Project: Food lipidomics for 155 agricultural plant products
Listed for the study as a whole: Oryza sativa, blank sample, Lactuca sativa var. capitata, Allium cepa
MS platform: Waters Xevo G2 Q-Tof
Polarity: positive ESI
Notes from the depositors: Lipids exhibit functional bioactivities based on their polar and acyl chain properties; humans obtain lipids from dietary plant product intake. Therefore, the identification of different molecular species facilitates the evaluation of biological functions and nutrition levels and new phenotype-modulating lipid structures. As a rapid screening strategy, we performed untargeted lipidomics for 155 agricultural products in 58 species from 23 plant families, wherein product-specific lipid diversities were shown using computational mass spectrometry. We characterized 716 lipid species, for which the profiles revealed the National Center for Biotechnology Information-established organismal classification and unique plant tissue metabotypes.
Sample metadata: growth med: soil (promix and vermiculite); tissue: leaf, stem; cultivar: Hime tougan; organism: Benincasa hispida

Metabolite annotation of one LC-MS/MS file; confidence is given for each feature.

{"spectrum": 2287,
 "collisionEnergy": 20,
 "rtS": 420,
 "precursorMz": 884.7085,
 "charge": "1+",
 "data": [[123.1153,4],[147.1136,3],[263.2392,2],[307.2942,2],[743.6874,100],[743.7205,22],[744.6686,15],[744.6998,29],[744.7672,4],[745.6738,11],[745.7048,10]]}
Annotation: [M+H]+ of PE 46:2, C51H98NO8P (rule-based lipid annotation).
Peak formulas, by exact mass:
- 745.6738 C48H89O5+ loss of C3H10NO3P
- 744.6998 C45H95NO4P+ loss of C6H4O4
- 743.6874 C49H91O4+ loss of C2H8NO4P

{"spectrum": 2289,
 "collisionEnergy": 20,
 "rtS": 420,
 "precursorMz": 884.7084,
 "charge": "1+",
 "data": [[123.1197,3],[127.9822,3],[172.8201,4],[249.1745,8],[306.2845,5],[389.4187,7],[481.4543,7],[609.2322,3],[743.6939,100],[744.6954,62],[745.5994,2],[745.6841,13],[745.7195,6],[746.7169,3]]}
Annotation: phosphatidylethanolamine; PE 46:2; C51H98NO8P; [M+H]+.
Peak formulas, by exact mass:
- 745.6841 C45H94O5P+ loss of C6H5NO3
- 744.6954 C45H95NO4P+ loss of C6H4O4
- 743.6939 C49H91O4+ loss of C2H8NO4P

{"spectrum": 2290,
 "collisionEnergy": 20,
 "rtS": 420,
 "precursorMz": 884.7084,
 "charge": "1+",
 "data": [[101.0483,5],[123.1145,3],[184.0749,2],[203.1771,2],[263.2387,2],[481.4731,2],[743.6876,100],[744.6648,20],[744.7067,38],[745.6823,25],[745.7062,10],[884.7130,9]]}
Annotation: Level 3: PE 46:2 | C51H98NO8P | [M+H]+. Only the total of carbons and double bonds is known.
Peak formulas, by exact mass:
- 884.7130 precursor
- 745.7062 C49H93O4+ loss of C2H6NO4P
- 745.6823 C45H94O5P+ loss of C6H5NO3
- 744.6648 C44H91NO5P+ loss of C7H8O3
- 743.6876 C49H91O4+ loss of C2H8NO4P

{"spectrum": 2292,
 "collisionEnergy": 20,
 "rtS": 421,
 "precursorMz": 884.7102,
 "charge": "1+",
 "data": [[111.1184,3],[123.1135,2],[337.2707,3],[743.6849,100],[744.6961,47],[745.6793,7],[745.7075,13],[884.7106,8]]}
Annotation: [M+H]+ of PE 46:2, C51H98NO8P (rule-based lipid annotation). Sum composition; the individual chains are not resolved.
Peak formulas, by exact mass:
- 884.7106 precursor
- 745.7075 C49H93O4+ loss of C2H6NO4P
- 744.6961 C45H95NO4P+ loss of C6H4O4

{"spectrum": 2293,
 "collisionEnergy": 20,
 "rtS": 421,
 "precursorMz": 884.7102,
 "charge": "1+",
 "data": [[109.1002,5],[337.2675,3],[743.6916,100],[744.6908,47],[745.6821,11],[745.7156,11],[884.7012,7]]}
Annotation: [M+H]+ of PE 46:2, C51H98NO8P (rule-based lipid annotation).
Peak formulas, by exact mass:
- 884.7012 precursor
- 745.6821 C45H94O5P+ loss of C6H5NO3
- 743.6916 C49H91O4+ loss of C2H8NO4P
- 109.1002 C8H13+

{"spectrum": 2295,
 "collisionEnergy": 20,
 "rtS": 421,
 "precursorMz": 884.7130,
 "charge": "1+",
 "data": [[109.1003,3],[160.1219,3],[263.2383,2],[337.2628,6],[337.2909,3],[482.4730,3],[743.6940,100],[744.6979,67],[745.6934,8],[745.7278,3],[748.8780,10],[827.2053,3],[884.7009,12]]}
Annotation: Ion C51H99NO8P+, likely [M+H]+ of C51H98NO8P; structure open.
Peak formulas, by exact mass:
- 884.7009 precursor
- 744.6979 C45H95NO4P+ loss of C6H4O4
- 743.6940 C49H91O4+ loss of C2H8NO4P

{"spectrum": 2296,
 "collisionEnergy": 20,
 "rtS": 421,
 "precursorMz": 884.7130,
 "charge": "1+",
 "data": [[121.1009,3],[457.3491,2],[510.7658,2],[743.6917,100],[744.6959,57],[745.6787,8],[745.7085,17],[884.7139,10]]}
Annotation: Ion C51H99NO8P+, likely [M+H]+ of C51H98NO8P; structure open.
Peak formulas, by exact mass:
- 884.7139 precursor
- 745.7085 C49H93O4+ loss of C2H6NO4P
- 744.6959 C45H95NO4P+ loss of C6H4O4
- 743.6917 C49H91O4+ loss of C2H8NO4P

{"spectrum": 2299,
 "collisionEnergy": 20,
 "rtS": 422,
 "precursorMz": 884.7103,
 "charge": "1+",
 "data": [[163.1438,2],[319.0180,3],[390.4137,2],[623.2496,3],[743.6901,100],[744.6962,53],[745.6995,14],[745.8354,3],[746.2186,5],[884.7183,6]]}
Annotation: [M+H]+ of PE 46:2, C51H98NO8P (rule-based lipid annotation). Only the total of carbons and double bonds is known.
Peak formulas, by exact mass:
- 884.7183 precursor
- 744.6962 C45H95NO4P+ loss of C6H4O4
- 743.6901 C49H91O4+ loss of C2H8NO4P

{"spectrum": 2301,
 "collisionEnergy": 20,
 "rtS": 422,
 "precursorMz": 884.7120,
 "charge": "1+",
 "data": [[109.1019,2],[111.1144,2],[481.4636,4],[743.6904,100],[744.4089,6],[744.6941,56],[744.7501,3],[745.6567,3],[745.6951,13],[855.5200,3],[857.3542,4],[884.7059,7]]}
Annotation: Ion C51H99NO8P+, likely [M+H]+ of C51H98NO8P; structure open.
Peak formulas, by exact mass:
- 884.7059 precursor
- 743.6904 C49H91O4+ loss of C2H8NO4P

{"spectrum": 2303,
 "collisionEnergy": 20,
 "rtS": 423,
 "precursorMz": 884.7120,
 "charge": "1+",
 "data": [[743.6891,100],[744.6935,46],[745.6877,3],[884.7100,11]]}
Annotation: Ion formula C51H99NO8P+; adduct and structure open.
Peak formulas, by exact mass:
- 884.7100 precursor
- 743.6891 C49H91O4+ loss of C2H8NO4P

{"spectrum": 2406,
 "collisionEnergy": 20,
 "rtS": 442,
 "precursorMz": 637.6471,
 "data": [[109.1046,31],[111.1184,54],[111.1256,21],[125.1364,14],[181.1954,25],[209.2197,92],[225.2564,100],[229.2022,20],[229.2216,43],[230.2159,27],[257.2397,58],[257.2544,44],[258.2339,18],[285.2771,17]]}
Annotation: No confident match or formula.

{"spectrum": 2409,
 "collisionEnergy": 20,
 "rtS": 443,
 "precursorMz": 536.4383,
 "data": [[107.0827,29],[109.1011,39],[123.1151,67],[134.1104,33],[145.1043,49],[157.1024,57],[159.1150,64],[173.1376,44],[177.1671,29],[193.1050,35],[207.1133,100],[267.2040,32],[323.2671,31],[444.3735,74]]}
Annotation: Unknown.

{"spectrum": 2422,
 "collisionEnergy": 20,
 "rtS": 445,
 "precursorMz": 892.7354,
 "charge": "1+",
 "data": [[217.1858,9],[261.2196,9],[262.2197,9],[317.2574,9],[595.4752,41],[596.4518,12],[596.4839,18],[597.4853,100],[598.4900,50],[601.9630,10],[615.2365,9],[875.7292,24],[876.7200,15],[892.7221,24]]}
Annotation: Lipid: TG 54:8 (C57H94O6, [M+NH4]+). Only the total of carbons and double bonds is known.
Peak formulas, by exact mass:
- 876.7200 C57H96O6+•
- 597.4853 C39H65O4+
- 596.4839 C39H64O4+•
- 595.4752 C39H63O4+
- 261.2196 C18H29O+

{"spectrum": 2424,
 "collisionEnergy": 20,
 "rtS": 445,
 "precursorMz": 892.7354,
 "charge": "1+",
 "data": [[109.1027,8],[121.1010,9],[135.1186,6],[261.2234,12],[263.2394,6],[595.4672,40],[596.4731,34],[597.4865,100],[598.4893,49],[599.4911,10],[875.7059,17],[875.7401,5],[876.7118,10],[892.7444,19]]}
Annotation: Level 3: TG 54:8 | C57H94O6 | [M+NH4]+. Only the total of carbons and double bonds is known.
Peak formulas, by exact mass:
- 892.7444 precursor
- 876.7118 C56H94NO6+ loss of CH4
- 597.4865 C39H65O4+
- 121.1010 C9H13+

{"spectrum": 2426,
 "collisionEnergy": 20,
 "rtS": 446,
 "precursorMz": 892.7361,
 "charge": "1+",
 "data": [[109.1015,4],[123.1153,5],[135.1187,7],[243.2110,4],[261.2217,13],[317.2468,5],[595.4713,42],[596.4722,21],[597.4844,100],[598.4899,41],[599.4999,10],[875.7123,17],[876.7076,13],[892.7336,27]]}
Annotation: triacylglycerol; TG 54:8; C57H94O6; [M+NH4]+.
Peak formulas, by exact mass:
- 892.7336 precursor
- 876.7076 C56H94NO6+ loss of CH4
- 875.7123 C57H95O6+ loss of NH3
- 599.4999 C39H67O4+
- 597.4844 C39H65O4+
- 595.4713 C39H63O4+
- 317.2468 C21H33O2+
- 261.2217 C18H29O+
- 243.2110 C18H27+
- 109.1015 C8H13+

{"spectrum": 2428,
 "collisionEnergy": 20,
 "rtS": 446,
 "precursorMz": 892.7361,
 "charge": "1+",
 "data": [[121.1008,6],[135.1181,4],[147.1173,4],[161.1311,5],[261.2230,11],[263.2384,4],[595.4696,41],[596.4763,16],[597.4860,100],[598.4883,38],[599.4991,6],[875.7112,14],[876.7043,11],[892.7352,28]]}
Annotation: triacylglycerol; TG 54:8; C57H94O6; [M+NH4]+.
Peak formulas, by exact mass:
- 892.7352 precursor
- 876.7043 C56H94NO6+ loss of CH4
- 875.7112 C57H95O6+ loss of NH3
- 597.4860 C39H65O4+
- 596.4763 C39H64O4+•
- 595.4696 C39H63O4+
- 261.2230 C18H29O+
- 147.1173 C11H15+
- 121.1008 C9H13+

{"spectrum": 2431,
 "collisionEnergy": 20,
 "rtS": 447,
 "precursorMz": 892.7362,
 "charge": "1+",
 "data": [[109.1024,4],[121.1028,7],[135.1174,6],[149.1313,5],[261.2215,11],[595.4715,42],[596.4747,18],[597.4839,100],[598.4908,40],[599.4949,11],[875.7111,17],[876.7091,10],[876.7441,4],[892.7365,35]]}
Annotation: triacylglycerol; TG 54:8; C57H94O6; [M+NH4]+. Sum composition; the individual chains are not resolved.
Peak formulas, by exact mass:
- 892.7365 precursor
- 876.7091 C56H94NO6+ loss of CH4
- 875.7111 C57H95O6+ loss of NH3
- 597.4839 C39H65O4+
- 595.4715 C39H63O4+
- 261.2215 C18H29O+
- 135.1174 C10H15+

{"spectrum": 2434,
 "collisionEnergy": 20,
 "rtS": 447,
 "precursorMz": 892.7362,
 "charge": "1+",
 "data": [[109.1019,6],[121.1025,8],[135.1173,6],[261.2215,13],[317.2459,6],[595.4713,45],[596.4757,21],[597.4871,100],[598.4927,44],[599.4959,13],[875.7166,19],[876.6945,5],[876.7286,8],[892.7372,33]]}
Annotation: [M+NH4]+ of TG 54:8, C57H94O6 (rule-based lipid annotation).
Peak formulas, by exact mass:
- 892.7372 precursor
- 875.7166 C57H95O6+ loss of NH3
- 597.4871 C39H65O4+
- 595.4713 C39H63O4+
- 317.2459 C21H33O2+
- 261.2215 C18H29O+
- 135.1173 C10H15+
- 109.1019 C8H13+

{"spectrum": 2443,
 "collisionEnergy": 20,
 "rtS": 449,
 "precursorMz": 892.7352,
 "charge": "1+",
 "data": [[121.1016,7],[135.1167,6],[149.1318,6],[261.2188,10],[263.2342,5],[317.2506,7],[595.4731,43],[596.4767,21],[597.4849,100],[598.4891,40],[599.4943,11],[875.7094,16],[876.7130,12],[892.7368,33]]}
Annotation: Level 3: TG 54:8 | C57H94O6 | [M+NH4]+.
Peak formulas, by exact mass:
- 892.7368 precursor
- 876.7130 C56H94NO6+ loss of CH4
- 875.7094 C57H95O6+ loss of NH3
- 597.4849 C39H65O4+
- 595.4731 C39H63O4+
- 149.1318 C11H17+
- 135.1167 C10H15+
- 121.1016 C9H13+

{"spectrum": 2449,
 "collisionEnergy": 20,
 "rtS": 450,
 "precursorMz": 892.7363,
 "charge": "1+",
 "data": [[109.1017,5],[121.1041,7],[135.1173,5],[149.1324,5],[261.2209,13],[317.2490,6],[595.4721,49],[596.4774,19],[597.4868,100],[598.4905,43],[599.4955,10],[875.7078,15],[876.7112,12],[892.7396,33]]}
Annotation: Lipid: TG 54:8 (C57H94O6, [M+NH4]+).
Peak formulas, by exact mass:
- 892.7396 precursor
- 876.7112 C56H94NO6+ loss of CH4
- 875.7078 C57H95O6+ loss of NH3
- 597.4868 C39H65O4+
- 595.4721 C39H63O4+
- 317.2490 C21H33O2+
- 261.2209 C18H29O+
- 149.1324 C11H17+
- 135.1173 C10H15+
- 109.1017 C8H13+

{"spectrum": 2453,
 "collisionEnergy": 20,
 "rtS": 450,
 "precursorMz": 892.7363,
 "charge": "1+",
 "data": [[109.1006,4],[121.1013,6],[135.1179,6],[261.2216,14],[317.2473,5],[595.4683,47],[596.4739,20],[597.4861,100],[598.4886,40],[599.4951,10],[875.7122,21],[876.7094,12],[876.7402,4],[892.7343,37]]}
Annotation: [M+NH4]+ of TG 54:8, C57H94O6 (rule-based lipid annotation).
Peak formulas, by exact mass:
- 892.7343 precursor
- 876.7094 C56H94NO6+ loss of CH4
- 875.7122 C57H95O6+ loss of NH3
- 597.4861 C39H65O4+
- 595.4683 C39H63O4+
- 317.2473 C21H33O2+
- 261.2216 C18H29O+
- 135.1179 C10H15+
- 121.1013 C9H13+
- 109.1006 C8H13+

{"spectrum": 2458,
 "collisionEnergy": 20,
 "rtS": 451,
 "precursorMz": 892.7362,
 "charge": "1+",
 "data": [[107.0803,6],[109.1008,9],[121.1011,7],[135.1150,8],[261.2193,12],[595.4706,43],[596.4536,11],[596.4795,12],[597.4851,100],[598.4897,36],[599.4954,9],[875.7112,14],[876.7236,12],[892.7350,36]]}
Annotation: Level 3: TG 54:8 | C57H94O6 | [M+NH4]+. Only the total of carbons and double bonds is known.
Peak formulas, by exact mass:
- 892.7350 precursor
- 876.7236 C57H96O6+•
- 875.7112 C57H95O6+ loss of NH3
- 597.4851 C39H65O4+
- 596.4795 C39H64O4+•
- 595.4706 C39H63O4+
- 121.1011 C9H13+
- 109.1008 C8H13+

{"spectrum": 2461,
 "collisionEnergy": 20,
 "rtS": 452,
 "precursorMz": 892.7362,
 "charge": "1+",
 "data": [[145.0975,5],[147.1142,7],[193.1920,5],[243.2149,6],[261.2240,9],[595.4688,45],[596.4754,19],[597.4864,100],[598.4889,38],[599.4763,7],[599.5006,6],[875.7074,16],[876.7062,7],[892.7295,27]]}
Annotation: Level 3: TG 54:8 | C57H94O6 | [M+NH4]+.
Peak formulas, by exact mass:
- 892.7295 precursor
- 876.7062 C56H94NO6+ loss of CH4
- 875.7074 C57H95O6+ loss of NH3
- 599.5006 C39H67O4+
- 597.4864 C39H65O4+
- 595.4688 C39H63O4+

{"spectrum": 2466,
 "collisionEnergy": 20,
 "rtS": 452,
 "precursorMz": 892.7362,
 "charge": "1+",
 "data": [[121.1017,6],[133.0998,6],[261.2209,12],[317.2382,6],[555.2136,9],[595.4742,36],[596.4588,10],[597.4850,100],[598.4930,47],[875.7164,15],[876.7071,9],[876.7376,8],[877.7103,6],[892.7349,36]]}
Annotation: Lipid: TG 54:8 (C57H94O6, [M+NH4]+). Sum composition; the individual chains are not resolved.
Peak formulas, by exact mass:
- 892.7349 precursor
- 876.7071 C56H94NO6+ loss of CH4
- 875.7164 C57H95O6+ loss of NH3
- 598.4930 C39H66O4+•
- 597.4850 C39H65O4+
- 595.4742 C39H63O4+
- 261.2209 C18H29O+
- 121.1017 C9H13+

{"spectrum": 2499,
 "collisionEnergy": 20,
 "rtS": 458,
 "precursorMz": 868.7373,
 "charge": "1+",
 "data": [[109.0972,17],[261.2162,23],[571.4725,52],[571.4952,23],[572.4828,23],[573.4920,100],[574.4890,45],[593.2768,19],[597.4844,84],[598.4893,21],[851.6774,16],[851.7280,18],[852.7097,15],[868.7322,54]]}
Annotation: triacylglycerol; TG 52:6; C55H94O6; [M+NH4]+.
Peak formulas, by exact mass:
- 868.7322 precursor
- 852.7097 C54H94NO6+ loss of CH4
- 597.4844 C39H65O4+
- 572.4828 C37H64O4+•
- 571.4952 C34H67O6+
- 571.4725 C37H63O4+

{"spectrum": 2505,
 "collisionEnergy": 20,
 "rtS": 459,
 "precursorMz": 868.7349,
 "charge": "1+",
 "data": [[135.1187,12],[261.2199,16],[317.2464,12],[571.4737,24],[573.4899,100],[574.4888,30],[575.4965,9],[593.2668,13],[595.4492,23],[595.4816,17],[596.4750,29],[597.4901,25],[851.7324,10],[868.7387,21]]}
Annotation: [M+NH4]+ of TG 52:6, C55H94O6 (rule-based lipid annotation). Only the total of carbons and double bonds is known.
Peak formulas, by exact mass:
- 868.7387 precursor
- 851.7324 C55H97NO5+•
- 597.4901 C39H65O4+
- 595.4816 C35H65NO6+•
- 573.4899 C37H65O4+
- 571.4737 C37H63O4+
- 317.2464 C21H33O2+
- 261.2199 C18H29O+

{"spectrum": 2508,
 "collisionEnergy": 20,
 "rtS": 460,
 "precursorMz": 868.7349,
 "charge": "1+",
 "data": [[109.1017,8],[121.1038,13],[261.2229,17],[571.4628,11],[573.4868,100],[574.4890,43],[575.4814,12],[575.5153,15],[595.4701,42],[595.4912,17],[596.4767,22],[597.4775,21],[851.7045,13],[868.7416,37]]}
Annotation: Ion formula C55H98NO6+; adduct and structure open. Class: Glycerolipids.
Peak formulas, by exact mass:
- 868.7416 precursor
- 597.4775 C38H63NO4+•
- 596.4767 C39H64O4+•
- 595.4912 C36H67O6+
- 595.4701 C39H63O4+
- 575.5153 C41H67O+
- 573.4868 C37H65O4+
- 571.4628 C36H61NO4+•
- 261.2229 C18H29O+
- 109.1017 C8H13+

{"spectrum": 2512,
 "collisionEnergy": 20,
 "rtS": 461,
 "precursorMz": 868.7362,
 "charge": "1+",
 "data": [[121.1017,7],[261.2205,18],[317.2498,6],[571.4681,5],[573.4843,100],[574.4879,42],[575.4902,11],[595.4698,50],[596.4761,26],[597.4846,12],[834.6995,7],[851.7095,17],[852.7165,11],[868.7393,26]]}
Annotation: Lipid: TG 52:6 (C55H94O6, [M+NH4]+).
Peak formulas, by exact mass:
- 868.7393 precursor
- 852.7165 C55H96O6+•
- 851.7095 C55H95O6+ loss of NH3
- 834.6995 C54H92NO5+ loss of CH6O
- 597.4846 C39H65O4+
- 596.4761 C39H64O4+•
- 595.4698 C39H63O4+
- 573.4843 C37H65O4+
- 317.2498 C21H33O2+
- 261.2205 C18H29O+
- 121.1017 C9H13+

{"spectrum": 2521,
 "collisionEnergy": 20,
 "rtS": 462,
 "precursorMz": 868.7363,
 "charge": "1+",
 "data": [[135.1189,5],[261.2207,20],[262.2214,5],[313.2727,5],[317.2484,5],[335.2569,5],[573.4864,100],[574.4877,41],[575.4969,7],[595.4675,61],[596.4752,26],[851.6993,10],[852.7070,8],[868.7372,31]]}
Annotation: Level 3: TG 52:6 | C55H94O6 | [M+NH4]+.
Peak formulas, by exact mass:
- 868.7372 precursor
- 852.7070 C54H94NO6+ loss of CH4
- 573.4864 C37H65O4+
- 335.2569 C21H35O3+
- 317.2484 C21H33O2+
- 313.2727 C19H37O3+
- 261.2207 C18H29O+

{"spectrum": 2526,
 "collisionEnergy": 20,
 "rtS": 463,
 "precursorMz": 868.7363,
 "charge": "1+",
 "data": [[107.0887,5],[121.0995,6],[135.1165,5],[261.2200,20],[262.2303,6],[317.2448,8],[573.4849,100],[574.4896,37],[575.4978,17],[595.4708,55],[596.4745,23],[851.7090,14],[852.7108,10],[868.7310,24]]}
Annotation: [M+NH4]+ of TG 52:6, C55H94O6 (rule-based lipid annotation).
Peak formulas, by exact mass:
- 868.7310 precursor
- 852.7108 C54H94NO6+ loss of CH4
- 851.7090 C55H95O6+ loss of NH3
- 595.4708 C39H63O4+
- 573.4849 C37H65O4+
- 261.2200 C18H29O+
- 135.1165 C10H15+
